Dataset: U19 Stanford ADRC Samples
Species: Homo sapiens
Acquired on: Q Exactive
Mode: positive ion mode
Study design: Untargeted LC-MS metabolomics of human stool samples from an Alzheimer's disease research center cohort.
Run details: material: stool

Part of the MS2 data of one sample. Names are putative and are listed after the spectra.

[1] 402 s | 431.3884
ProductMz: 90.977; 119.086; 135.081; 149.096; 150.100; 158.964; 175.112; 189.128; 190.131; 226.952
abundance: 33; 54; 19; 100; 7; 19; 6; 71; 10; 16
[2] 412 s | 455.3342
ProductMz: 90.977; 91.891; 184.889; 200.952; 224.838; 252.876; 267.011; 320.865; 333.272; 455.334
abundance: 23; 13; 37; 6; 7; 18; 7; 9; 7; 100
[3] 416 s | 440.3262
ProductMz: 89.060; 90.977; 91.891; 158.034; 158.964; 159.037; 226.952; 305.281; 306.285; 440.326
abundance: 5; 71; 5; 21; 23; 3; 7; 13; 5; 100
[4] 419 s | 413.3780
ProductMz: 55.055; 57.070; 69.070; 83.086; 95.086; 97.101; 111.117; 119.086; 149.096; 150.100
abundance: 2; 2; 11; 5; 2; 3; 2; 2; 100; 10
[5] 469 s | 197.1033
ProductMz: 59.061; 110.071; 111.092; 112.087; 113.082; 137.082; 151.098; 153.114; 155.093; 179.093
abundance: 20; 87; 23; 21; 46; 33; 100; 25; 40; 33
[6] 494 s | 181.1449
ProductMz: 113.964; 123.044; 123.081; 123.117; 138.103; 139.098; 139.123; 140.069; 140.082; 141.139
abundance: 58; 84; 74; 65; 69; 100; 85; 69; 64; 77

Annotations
1 (431.3884): Fragments: 189.128 C13H17O+, 149.096 C10H13O+, 119.086 C9H11+. The ion is C29H51O2+. (p = 0.96)
2 (455.3342): No confident match or formula.
3 (440.3262): Unassigned.
4 (413.3780): The ion is C29H49O+. Class: Prenol lipids.
5 (197.1033): Best ion formula, uncertain: C8H13N4O2+.
6 (181.1449): Fragment formulas: 141.139 C8H17N2+, 139.123 C8H15N2+, 139.098 C6H11N4+. The ion is C9H17N4+. (p = 0.93)
